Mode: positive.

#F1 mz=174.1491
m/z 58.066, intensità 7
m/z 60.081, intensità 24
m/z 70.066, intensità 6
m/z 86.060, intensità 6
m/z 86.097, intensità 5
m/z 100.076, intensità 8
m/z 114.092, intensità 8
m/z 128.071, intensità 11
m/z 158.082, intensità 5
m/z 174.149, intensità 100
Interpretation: The ion is C9H20NO2+. RT = 0.4 min

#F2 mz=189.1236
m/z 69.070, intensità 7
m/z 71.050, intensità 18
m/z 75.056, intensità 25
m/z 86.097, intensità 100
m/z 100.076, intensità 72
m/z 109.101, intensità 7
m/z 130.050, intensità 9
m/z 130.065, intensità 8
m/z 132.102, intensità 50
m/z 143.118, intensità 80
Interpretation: Ion C8H17N2O3+, likely [M+H]+ of C8H16N2O3; structure open. RT = 0.6 min.
Candidates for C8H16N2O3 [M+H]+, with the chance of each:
Gly-Ile, CCC(C)C(NC(=O)CN)C(=O)O (0.17)
Gly-Leu, CC(C)CC(NC(=O)CN)C(=O)O (0.09)
none of these (0.74)

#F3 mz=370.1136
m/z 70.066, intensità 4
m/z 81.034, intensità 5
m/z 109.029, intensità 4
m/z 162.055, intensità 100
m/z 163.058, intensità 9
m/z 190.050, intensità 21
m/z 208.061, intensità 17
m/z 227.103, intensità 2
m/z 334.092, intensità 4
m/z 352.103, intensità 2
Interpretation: Fragment formulas: 208.061 C10H10NO4+, 190.050 C10H8NO3+, 162.055 C9H8NO2+, 81.034 C5H5O+. Ion C16H20NO9+, likely [M+H]+ of C16H19NO9; structure open. RT = 0.6 min

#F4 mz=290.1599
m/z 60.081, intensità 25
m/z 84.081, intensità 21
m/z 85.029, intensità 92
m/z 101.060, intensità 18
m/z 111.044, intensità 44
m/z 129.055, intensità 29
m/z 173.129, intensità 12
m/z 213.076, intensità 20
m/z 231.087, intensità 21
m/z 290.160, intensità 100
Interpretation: Fragments: 129.055 C6H9O3+, 111.044 C6H7O2+, 85.029 C4H5O2+, 60.081 C3H10N+. [M+H]+ of CAR 6:1;O2, C13H23NO6 (rule-based lipid annotation). RT = 0.5 min

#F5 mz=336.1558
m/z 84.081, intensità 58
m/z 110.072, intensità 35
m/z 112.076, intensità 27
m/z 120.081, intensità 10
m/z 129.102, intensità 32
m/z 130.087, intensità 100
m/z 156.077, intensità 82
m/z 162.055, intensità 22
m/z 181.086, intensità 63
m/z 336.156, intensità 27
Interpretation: Ion C16H22N3O5+, likely [M+H]+ of C16H21N3O5; structure open. RT = 0.5 min

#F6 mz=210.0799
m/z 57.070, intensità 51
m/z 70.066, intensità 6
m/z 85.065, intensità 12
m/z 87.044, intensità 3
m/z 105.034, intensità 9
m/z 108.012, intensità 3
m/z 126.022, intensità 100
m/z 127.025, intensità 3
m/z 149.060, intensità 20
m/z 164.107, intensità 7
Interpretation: Ion C7H16NO4S+, likely [M+H]+ of C7H15NO4S; structure open. Class: Fatty Acyls. RT = 0.6 min

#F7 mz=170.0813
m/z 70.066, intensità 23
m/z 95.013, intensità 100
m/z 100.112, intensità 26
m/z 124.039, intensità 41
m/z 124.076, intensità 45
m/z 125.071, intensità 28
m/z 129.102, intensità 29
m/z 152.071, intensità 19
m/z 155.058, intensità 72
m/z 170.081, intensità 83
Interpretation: The ion is C8H12NO3+. RT = 0.6 min

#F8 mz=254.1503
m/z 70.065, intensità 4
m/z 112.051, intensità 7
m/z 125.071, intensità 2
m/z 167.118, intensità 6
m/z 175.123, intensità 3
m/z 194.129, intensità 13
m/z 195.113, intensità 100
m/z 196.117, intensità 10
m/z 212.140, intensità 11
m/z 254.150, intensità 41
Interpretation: Main product ions: 195.113 C10H15N2O2+, 194.129 C10H16N3O+. The ion is C12H20N3O3+. Class: Carboxylic acids and derivatives. RT = 0.7 min

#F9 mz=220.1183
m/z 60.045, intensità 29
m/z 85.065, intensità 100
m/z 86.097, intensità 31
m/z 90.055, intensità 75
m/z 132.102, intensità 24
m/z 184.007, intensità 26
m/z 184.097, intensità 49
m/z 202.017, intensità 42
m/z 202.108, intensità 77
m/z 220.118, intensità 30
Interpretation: Ion C9H18NO5+, likely [M+H]+ of C9H17NO5; structure open. RT = 0.5 min.
Candidates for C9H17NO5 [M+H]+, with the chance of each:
pantothenic acid, CC(C)(CO)C(O)C(=O)NCCC(=O)O (0.48)
CC(C)(CO)C(O)C(=O)OCCC(N)=O (0.06)
3-[(3,5-dihydroxy-3-methylpentanoyl)amino]propanoic acid, CC(O)(CCO)CC(=O)NCCC(=O)O (0.04)
none of these (0.42)

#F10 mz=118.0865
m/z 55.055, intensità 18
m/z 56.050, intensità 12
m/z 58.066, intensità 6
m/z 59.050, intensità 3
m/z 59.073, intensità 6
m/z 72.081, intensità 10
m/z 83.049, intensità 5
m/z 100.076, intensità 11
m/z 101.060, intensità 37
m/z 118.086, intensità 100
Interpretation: The ion is C5H12NO2+. Class: Fatty Acyls. May be an in-source fragment. RT = 0.4 min

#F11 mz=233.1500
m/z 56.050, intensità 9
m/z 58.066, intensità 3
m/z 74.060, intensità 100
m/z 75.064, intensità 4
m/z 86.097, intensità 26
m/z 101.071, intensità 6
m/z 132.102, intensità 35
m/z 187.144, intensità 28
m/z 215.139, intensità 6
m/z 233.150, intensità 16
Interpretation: The ion is C10H21N2O4+. Class: Carboxylic acids and derivatives. RT = 0.5 min

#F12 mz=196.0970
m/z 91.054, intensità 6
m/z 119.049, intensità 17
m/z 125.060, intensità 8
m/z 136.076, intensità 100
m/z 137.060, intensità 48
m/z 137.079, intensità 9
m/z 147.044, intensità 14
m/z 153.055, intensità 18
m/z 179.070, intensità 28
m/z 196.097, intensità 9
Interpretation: Formula C10H13NO3, ion [M+H]+. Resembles Tyrosine methyl ester (COC(=O)C(N)Cc1ccc(O)cc1) but not peak for peak; possibly an isomer. RT = 0.6 min

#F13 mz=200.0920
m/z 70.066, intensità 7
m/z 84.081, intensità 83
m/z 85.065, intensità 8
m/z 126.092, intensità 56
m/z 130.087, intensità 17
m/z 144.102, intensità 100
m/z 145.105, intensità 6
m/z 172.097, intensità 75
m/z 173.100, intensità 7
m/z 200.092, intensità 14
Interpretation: The ion is C9H14NO4+. RT = 0.4 min

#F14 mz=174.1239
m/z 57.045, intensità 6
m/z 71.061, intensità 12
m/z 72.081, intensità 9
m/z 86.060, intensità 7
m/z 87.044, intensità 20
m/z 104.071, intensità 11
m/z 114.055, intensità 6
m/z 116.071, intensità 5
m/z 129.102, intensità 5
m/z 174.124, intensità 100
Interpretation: Fragments: 104.071 C4H10NO2+, 87.044 C4H7O2+, 71.061 C3H7N2+. Ion C7H16N3O2+, likely [M+H]+ of C7H15N3O2; structure open. Class: Carboxylic acids and derivatives. RT = 0.3 min.
Candidates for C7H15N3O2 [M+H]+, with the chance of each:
CN=C(N)NC(C(=O)O)C(C)C (in silico) (0.05)
CN=C(NC)NCCCC(=O)O (in silico) (0.04)
NIO, CC(=N)NCCCC(N)C(=O)O (0.04)
none of these (0.87)

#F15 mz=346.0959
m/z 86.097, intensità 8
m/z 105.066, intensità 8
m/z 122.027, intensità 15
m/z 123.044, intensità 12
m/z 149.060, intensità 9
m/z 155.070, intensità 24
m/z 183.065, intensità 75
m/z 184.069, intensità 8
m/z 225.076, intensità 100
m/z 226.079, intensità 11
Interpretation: Assigned ions: 225.076 C11H13O5+, 183.065 C9H11O4+, 155.070 C8H11O3+. Ion C14H20NO7S+, likely [M+H]+ of C14H19NO7S; structure open. RT = 0.7 min.
Candidates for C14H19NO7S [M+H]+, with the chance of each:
COc1cc(C(CC(=O)O)SCC(N)C(=O)O)cc(OC)c1O (in silico) (0.19)
none of these (0.81)

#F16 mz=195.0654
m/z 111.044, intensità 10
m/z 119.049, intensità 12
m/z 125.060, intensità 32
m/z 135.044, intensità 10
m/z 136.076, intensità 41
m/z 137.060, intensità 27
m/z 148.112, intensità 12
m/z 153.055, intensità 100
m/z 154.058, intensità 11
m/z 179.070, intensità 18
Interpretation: Peaks explained: 153.055 C8H9O3+, 125.060 C7H9O2+. Ion C10H11O4+, likely [M+H]+ of C10H10O4; structure open. RT = 0.7 min

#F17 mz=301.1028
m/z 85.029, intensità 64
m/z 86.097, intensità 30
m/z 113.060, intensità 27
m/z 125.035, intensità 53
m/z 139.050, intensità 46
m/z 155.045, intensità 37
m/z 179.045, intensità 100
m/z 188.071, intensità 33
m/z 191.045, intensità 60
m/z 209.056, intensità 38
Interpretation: Assigned ions: 191.045 C9H7N2O3+, 179.045 C8H7N2O3+, 85.029 C4H5O2+. Ion C12H17N2O7+, likely [M+H]+ of C12H16N2O7; structure open. RT = 0.7 min

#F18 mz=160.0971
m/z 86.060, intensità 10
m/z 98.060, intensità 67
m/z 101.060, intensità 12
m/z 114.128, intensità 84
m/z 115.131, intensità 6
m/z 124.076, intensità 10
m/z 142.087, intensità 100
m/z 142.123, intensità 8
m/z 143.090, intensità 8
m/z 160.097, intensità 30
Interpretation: Fragment formulas: 142.087 C7H12NO2+, 101.060 C5H9O2+, 98.060 C5H8NO+. Ion C7H14NO3+, likely [M+H]+ of C7H13NO3; structure open. Class: Pyrrolidines. RT = 0.4 min.
Candidates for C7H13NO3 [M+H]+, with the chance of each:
1-(2,3-dihydroxypropyl)pyrrolidin-2-one, O=C1CCCN1CC(O)CO (in silico) (0.19)
none of these (0.81)

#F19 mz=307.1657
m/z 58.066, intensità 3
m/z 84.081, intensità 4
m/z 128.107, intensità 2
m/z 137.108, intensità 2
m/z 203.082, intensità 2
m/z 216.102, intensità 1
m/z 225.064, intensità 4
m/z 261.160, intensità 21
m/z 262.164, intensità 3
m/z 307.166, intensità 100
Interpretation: Fragments: 261.160 C15H21N2O2+, 84.081 C5H10N+, 58.066 C3H8N+. The ion is C16H23N2O4+. RT = 0.7 min

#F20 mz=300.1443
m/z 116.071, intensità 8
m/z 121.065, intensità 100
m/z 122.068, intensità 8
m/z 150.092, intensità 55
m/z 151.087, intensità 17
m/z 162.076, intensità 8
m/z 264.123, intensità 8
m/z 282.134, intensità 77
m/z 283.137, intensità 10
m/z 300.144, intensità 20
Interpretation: Fragment formulas: 282.134 C14H20NO5+, 264.123 C14H18NO4+, 150.092 C9H12NO+, 121.065 C8H9O+. Ion C14H22NO6+, likely [M+H]+ of C14H21NO6; structure open. RT = 0.4 min.
Candidates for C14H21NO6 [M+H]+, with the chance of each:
OCC1OC(O)(CNCCc2ccc(O)cc2)C(O)C1O (in silico) (0.07)
O=C(CNCCc1ccc(O)cc1)C(O)C(O)C(O)CO (in silico) (0.07)
none of these (0.86)

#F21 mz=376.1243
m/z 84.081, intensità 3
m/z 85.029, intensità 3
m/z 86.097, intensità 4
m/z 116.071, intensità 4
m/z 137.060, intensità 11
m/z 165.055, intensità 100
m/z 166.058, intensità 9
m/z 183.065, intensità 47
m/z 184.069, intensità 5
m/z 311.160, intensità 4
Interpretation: Ion C15H22NO10+, likely [M+NH4]+ of C15H18O10; structure open. Class: Organooxygen compounds. RT = 0.7 min.
Candidates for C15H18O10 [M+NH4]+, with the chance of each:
O=C(O)CCc1cc(O)cc(OC2OC(C(=O)O)C(O)C(O)C2O)c1 (0.08)
O=C(CCc1cc(O)cc(O)c1)OC1OC(C(=O)O)C(O)C(O)C1O (in silico) (0.03)
none of these (0.89)

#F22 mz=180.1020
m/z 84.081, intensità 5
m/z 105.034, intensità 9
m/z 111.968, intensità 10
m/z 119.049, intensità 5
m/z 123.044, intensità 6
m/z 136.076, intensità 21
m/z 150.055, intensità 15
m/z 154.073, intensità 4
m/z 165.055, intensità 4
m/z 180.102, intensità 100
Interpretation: The ion is C10H14NO2+. RT = 0.5 min

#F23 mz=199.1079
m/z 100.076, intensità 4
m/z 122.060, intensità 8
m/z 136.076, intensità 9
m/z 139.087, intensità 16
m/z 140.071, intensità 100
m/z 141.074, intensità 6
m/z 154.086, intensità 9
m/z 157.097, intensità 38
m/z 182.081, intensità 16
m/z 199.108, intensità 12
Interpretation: The ion is C9H15N2O3+. RT = 0.5 min

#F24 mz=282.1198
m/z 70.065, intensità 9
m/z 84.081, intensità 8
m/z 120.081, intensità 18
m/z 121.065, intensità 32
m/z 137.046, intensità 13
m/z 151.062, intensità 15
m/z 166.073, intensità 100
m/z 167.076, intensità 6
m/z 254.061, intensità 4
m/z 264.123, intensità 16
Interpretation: Ion C11H16N5O4+, likely [M+H]+ of C11H15N5O4; structure open. Class: Purine nucleosides. RT = 0.5 min

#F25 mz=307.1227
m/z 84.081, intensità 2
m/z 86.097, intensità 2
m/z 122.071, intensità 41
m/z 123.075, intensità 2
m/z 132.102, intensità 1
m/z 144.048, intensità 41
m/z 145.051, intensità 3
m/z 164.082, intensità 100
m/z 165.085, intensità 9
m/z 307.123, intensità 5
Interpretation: Ion C14H19N4O2S+, likely [M]+ of C14H19N4O2S; structure open. Class: Diazines. RT = 0.4 min.
Candidates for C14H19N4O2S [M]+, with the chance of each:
CC(=O)Nc1nc(C)ncc1C[n+]1csc(CCO)c1C (in silico) (0.20)
CC(=O)OCCc1sc[n+](Cc2cnc(C)nc2N)c1C (0.09)
CC(=O)Nc1ccc(C[n+]2csc(CCO)c2C)c(N)n1 (0.03)
none of these (0.68)

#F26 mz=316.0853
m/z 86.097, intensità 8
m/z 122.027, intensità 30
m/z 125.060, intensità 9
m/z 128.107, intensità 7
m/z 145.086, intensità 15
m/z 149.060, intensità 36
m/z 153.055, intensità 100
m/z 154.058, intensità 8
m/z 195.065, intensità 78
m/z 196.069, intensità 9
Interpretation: Ion C13H18NO6S+, likely [M+H]+ of C13H17NO6S; structure open. Class: Carboxylic acids and derivatives. RT = 0.6 min.
Candidates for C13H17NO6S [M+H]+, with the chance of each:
COc1cc(C(CC(=O)O)SCC(N)C(=O)O)ccc1O (in silico) (0.13)
none of these (0.87)

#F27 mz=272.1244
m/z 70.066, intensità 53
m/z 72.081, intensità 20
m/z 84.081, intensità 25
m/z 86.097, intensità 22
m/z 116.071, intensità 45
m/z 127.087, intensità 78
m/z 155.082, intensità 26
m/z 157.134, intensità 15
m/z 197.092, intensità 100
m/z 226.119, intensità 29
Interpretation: Main product ions: 197.092 C9H13N2O3+, 127.087 C6H11N2O+, 116.071 C5H10NO2+, 70.066 C4H8N+. Ion C11H18N3O5+, likely [M+H]+ of C11H17N3O5; structure open. RT = 0.5 min.
Candidates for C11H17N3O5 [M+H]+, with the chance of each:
CC(C)C1N=C(O)C(CC(=O)NCC(=O)O)N=C1O (in silico) (0.17)
none of these (0.83)

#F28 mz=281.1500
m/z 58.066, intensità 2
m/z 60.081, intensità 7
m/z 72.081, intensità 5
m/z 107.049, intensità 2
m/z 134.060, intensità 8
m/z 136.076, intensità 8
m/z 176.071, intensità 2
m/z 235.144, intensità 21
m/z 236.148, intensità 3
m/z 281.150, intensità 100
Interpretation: Best ion formula, uncertain: C14H21N2O4+. Class: Carboxylic acids and derivatives. RT = 0.6 min.
Candidates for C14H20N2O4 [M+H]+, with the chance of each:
CCC(C)C(N=Cc1c(CO)cnc(C)c1O)C(=O)O (0.17)
Val-Tyr, CC(C)C(N)C(=O)NC(Cc1ccc(O)cc1)C(=O)O (0.03)
none of these (0.80)

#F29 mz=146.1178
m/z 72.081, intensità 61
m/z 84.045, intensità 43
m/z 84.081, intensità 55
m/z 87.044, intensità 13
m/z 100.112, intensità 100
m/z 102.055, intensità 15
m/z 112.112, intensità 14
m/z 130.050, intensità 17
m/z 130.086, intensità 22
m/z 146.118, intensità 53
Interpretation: The ion is C7H16NO2+. RT = 0.6 min

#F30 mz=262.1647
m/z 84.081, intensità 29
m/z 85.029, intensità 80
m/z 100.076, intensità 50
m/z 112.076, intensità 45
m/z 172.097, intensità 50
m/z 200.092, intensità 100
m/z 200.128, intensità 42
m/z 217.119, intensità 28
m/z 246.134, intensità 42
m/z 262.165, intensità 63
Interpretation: Assigned ions: 200.092 C9H14NO4+, 172.097 C8H14NO3+, 100.076 C5H10NO+, 85.029 C4H5O2+. [M+H]+ of CAR 5:0;O, C12H23NO5 (rule-based lipid annotation). RT = 0.4 min

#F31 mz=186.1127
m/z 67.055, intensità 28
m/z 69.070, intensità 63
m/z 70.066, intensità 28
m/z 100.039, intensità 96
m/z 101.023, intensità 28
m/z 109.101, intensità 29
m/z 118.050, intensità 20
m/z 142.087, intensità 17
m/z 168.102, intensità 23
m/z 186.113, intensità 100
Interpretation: The ion is C9H16NO3+. RT = 0.6 min

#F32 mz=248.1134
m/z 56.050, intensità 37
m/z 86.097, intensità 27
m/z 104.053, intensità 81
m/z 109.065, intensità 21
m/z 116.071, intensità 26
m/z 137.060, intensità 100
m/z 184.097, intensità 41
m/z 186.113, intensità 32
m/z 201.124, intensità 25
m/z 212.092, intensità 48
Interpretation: Peaks explained: 212.092 C10H14NO4+, 137.060 C8H9O2+. Ion C10H18NO6+, likely [M+H]+ of C10H17NO6; structure open. Class: Carboxylic acids and derivatives. RT = 0.7 min

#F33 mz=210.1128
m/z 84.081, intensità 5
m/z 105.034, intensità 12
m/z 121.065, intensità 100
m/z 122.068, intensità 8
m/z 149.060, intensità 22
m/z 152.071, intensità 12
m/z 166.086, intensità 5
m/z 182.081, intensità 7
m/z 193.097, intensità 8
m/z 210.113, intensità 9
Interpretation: The ion is C11H16NO3+. RT = 0.4 min

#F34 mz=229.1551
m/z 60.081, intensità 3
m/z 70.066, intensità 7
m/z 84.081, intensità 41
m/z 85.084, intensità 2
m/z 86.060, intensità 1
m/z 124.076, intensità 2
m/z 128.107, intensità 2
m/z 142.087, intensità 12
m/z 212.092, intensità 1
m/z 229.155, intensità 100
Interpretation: Fragments: 142.087 C7H12NO2+, 84.081 C5H10N+. The ion is C11H21N2O3+. Class: Carboxylic acids and derivatives. RT = 0.4 min

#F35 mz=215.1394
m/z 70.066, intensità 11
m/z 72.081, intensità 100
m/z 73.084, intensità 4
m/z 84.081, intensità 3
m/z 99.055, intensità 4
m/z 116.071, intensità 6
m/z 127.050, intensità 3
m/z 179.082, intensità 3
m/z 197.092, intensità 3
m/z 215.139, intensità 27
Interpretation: Fragments: 116.071 C5H10NO2+, 84.081 C5H10N+, 72.081 C4H10N+, 70.066 C4H8N+. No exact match. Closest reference: ValylIsoleucine, CCC(C)C(NC(=O)C(N)C(C)C)C(=O)O ([M+H]+ 231.1703), shifted by -16.0313 (-CH4). So [M+H]+ of C10H18N2O3. The scaffold is a hypothesis. RT = 0.3 min

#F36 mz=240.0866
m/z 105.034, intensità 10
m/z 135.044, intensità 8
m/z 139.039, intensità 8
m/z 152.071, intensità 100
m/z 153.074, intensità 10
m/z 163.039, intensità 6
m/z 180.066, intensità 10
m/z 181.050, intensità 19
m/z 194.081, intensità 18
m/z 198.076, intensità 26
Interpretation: Putatively N-Acetyl-3-hydroxy-L-tyrosine (C11H13NO5, [M+H]+): CC(=O)NC(Cc1ccc(O)c(O)c1)C(=O)O. Class: Organic acids and derivatives > Carboxylic acids and derivatives. RT = 0.7 min

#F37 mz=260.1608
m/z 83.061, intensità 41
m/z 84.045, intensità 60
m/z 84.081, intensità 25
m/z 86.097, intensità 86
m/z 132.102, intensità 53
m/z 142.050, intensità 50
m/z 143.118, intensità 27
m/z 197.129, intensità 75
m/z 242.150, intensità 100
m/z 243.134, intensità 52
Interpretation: Ion C11H22N3O4+, likely [M+H]+ of C11H21N3O4; structure open. RT = 0.5 min.
Candidates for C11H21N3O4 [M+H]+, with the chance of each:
Gln-Ile, CCC(C)C(NC(=O)C(N)CCC(N)=O)C(=O)O (0.10)
Gln-Leu, CC(C)CC(NC(=O)C(N)CCC(N)=O)C(=O)O (0.06)
none of these (0.84)

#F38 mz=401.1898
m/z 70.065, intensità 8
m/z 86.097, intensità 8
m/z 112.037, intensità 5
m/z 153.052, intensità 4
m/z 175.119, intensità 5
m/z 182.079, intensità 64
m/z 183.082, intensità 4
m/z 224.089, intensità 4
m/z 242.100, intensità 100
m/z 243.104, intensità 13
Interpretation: Ion C16H30N2NaO8+, likely [2M+Na]+ of C8H15NO4; structure open. Another ion of the same compound would help confirm this. RT = 0.6 min

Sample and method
Organism: Mus musculus
Acquired on: Q Exactive
Run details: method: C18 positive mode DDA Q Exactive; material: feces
Study: Maternal Infant Mouse Antibiotics
Accession: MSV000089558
